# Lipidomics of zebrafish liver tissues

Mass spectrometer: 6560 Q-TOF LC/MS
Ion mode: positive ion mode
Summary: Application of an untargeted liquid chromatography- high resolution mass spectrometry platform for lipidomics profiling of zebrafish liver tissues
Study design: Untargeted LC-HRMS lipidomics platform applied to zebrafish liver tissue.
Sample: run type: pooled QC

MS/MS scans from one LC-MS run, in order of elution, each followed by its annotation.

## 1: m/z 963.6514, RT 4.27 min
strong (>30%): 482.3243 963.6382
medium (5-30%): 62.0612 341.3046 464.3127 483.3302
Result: Ion formula C46H97N2O14P2+; adduct and structure open. Class: Glycerophospholipids.
Fragment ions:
- m/z 341.3046 C21H41O3+
- m/z 963.6382 C46H97N2O14P2+ precursor

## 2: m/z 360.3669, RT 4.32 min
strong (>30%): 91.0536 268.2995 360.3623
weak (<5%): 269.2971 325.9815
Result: [M]+ of C25H46N: Cetalkonium, CCCCCCCCCCCCCCCC[N+](C)(C)Cc1ccccc1, or an isomer much like it. Class: Benzene and substituted derivatives.
Chance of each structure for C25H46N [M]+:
- Cetalkonium, CCCCCCCCCCCCCCCC[N+](C)(C)Cc1ccccc1: 96%
- something else: 4%
Fragment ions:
- m/z 91.0536 C7H7+
- m/z 268.2995 C18H38N+ (loss of C7H8)
- m/z 360.3623 C25H46N+ precursor

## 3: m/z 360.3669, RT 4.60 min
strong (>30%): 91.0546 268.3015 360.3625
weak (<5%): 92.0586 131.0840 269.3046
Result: [M]+ of C25H46N: Cetalkonium, CCCCCCCCCCCCCCCC[N+](C)(C)Cc1ccccc1, or an isomer much like it. Class: Benzene and substituted derivatives.
Chance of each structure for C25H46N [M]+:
- Cetalkonium, CCCCCCCCCCCCCCCC[N+](C)(C)Cc1ccccc1: 95%
- something else: 5%
Fragment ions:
- m/z 91.0546 C7H7+
- m/z 360.3625 C25H46N+ precursor

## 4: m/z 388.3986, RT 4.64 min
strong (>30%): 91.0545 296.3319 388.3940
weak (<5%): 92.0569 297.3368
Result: [M]+ of C27H50N: N-Benzyldimethylstearyl ammonium, CCCCCCCCCCCCCCCCCC[N+](C)(C)Cc1ccccc1, or an isomer much like it. Class: Benzene and substituted derivatives.
Chance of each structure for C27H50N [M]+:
- N-Benzyldimethylstearyl ammonium, CCCCCCCCCCCCCCCCCC[N+](C)(C)Cc1ccccc1: 96%
- something else: 4%
Fragment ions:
- m/z 91.0545 C7H7+
- m/z 296.3319 C20H42N+ (loss of C7H8)
- m/z 388.3940 C27H50N+ precursor

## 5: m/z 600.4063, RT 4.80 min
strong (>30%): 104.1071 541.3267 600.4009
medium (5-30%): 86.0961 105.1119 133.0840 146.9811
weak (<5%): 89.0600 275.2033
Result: C30H60NNaO7P+; most likely C30H60NO7P as [M+Na]+. No structure assigned. Class: Glycerophospholipids.
Fragment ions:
- m/z 86.0961 C5H12N+
- m/z 104.1071 C5H14NO+
- m/z 146.9811 C2H5NaO4P+
- m/z 541.3267 C27H51NaO7P+ (loss of C3H9N)
- m/z 600.4009 C30H60NNaO7P+ precursor

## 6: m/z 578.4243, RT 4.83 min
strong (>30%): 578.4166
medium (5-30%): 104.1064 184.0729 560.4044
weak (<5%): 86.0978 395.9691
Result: LPC 22:1, C30H60NO7P, [M+H]+; lysophosphatidylcholine by its class-specific fragments.
Fragment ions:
- m/z 104.1064 C5H14NO+
- m/z 184.0729 C5H15NO4P+
- m/z 560.4044 C30H59NO6P+ (loss of H2O)
- m/z 578.4166 C30H61NO7P+ precursor

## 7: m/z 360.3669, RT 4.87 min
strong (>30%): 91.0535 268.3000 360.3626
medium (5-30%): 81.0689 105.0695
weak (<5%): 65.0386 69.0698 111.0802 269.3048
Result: [M]+ of C25H46N: Cetalkonium, CCCCCCCCCCCCCCCC[N+](C)(C)Cc1ccccc1, or an isomer much like it. Class: Benzene and substituted derivatives.
Chance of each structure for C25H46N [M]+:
- Cetalkonium, CCCCCCCCCCCCCCCC[N+](C)(C)Cc1ccccc1: 95%
- something else: 5%
Fragment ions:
- m/z 65.0386 C5H5+
- m/z 81.0689 C6H9+
- m/z 91.0535 C7H7+
- m/z 105.0695 C8H9+
- m/z 268.3000 C18H38N+ (loss of C7H8)
- m/z 360.3626 C25H46N+ precursor

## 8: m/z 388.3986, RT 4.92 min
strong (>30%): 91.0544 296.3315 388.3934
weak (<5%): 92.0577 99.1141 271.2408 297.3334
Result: [M]+ of C27H50N: N-Benzyldimethylstearyl ammonium, CCCCCCCCCCCCCCCCCC[N+](C)(C)Cc1ccccc1, or an isomer much like it. Class: Benzene and substituted derivatives.
Chance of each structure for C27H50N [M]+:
- N-Benzyldimethylstearyl ammonium, CCCCCCCCCCCCCCCCCC[N+](C)(C)Cc1ccccc1: 96%
- something else: 4%
Fragment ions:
- m/z 91.0544 C7H7+
- m/z 296.3315 C20H42N+ (loss of C7H8)
- m/z 388.3934 C27H50N+ precursor

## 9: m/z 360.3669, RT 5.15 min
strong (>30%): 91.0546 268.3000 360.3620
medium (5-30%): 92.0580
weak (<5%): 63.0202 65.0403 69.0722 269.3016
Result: [M]+ of C25H46N: Cetalkonium, CCCCCCCCCCCCCCCC[N+](C)(C)Cc1ccccc1, or an isomer much like it. Class: Benzene and substituted derivatives.
Chance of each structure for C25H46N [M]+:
- Cetalkonium, CCCCCCCCCCCCCCCC[N+](C)(C)Cc1ccccc1: 96%
- something else: 4%
Fragment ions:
- m/z 91.0546 C7H7+
- m/z 268.3000 C18H38N+ (loss of C7H8)
- m/z 360.3620 C25H46N+ precursor

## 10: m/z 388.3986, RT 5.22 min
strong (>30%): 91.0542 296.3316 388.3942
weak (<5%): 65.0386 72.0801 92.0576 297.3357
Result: [M]+ of C27H50N: N-Benzyldimethylstearyl ammonium, CCCCCCCCCCCCCCCCCC[N+](C)(C)Cc1ccccc1, or an isomer much like it. Class: Benzene and substituted derivatives.
Chance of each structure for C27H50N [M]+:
- N-Benzyldimethylstearyl ammonium, CCCCCCCCCCCCCCCCCC[N+](C)(C)Cc1ccccc1: 96%
- something else: 4%
Fragment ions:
- m/z 91.0542 C7H7+
- m/z 296.3316 C20H42N+ (loss of C7H8)
- m/z 388.3942 C27H50N+ precursor

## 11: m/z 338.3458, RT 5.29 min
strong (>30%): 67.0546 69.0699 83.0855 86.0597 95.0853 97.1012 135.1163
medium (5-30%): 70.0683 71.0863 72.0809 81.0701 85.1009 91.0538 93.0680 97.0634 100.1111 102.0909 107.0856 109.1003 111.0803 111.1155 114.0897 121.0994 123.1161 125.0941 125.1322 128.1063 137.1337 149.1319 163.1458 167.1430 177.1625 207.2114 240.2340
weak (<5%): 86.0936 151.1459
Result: Ion formula C22H44NO+; adduct and structure open.
Fragment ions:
- m/z 67.0546 C5H7+
- m/z 69.0699 C5H9+
- m/z 71.0863 C5H11+
- m/z 72.0809 C4H10N+
- m/z 81.0701 C6H9+
- m/z 83.0855 C6H11+
- m/z 85.1009 C6H13+
- m/z 86.0597 C4H8NO+
- m/z 91.0538 C7H7+
- m/z 95.0853 C7H11+
- m/z 97.1012 C7H13+
- m/z 100.1111 C6H14N+
- m/z 102.0909 C5H12NO+
- m/z 107.0856 C8H11+
- m/z 109.1003 C8H13+
- m/z 111.0803 C7H11O+
- m/z 123.1161 C9H15+
- m/z 125.1322 C9H17+
- m/z 128.1063 C7H14NO+
- m/z 135.1163 C10H15+
- m/z 149.1319 C11H17+
- m/z 167.1430 C11H19O+
- m/z 177.1625 C13H21+
- m/z 207.2114 C15H27+

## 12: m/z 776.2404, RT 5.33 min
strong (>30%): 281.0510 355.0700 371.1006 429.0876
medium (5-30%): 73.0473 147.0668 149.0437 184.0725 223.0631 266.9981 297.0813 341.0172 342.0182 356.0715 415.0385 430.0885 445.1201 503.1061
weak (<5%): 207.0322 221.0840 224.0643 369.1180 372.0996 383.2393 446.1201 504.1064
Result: Unassigned.

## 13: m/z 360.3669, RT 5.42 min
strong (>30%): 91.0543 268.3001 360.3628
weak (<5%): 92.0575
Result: [M]+ of C25H46N: Cetalkonium, CCCCCCCCCCCCCCCC[N+](C)(C)Cc1ccccc1, or an isomer much like it. Class: Benzene and substituted derivatives.
Chance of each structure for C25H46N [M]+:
- Cetalkonium, CCCCCCCCCCCCCCCC[N+](C)(C)Cc1ccccc1: 95%
- something else: 5%
Fragment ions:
- m/z 91.0543 C7H7+
- m/z 268.3001 C18H38N+ (loss of C7H8)
- m/z 360.3628 C25H46N+ precursor

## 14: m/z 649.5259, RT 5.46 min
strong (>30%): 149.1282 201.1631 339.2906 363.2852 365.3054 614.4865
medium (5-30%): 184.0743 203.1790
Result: Unassigned.

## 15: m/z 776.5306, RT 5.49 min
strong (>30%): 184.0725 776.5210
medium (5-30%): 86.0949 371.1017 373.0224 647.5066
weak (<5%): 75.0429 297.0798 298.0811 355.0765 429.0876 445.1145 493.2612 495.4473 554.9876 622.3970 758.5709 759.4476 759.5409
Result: phosphatidylcholine; PC 36:7; C44H74NO8P; [M+H]+.
Fragment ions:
- m/z 184.0725 C5H15NO4P+
- m/z 371.1017 C20H20O5P+
- m/z 647.5066 C43H67O4+
- m/z 776.5210 C44H75NO8P+ precursor

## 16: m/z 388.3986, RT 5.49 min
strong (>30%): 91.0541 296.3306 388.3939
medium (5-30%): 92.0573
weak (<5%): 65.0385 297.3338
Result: [M]+ of C27H50N: N-Benzyldimethylstearyl ammonium, CCCCCCCCCCCCCCCCCC[N+](C)(C)Cc1ccccc1, or an isomer much like it. Class: Benzene and substituted derivatives.
Chance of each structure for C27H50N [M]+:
- N-Benzyldimethylstearyl ammonium, CCCCCCCCCCCCCCCCCC[N+](C)(C)Cc1ccccc1: 96%
- something else: 4%
Fragment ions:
- m/z 91.0541 C7H7+
- m/z 296.3306 C20H42N+ (loss of C7H8)
- m/z 388.3939 C27H50N+ precursor

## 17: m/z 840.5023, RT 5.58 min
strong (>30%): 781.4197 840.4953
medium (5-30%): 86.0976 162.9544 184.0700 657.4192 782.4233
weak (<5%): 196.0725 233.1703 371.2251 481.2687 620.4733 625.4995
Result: Unassigned.

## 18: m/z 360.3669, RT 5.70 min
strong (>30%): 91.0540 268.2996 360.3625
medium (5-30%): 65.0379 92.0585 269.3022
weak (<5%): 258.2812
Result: [M]+ of C25H46N: Cetalkonium, CCCCCCCCCCCCCCCC[N+](C)(C)Cc1ccccc1, or an isomer much like it. Class: Benzene and substituted derivatives.
Chance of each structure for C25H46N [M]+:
- Cetalkonium, CCCCCCCCCCCCCCCC[N+](C)(C)Cc1ccccc1: 96%
- something else: 4%
Fragment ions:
- m/z 65.0379 C5H5+
- m/z 91.0540 C7H7+
- m/z 268.2996 C18H38N+ (loss of C7H8)
- m/z 360.3625 C25H46N+ precursor
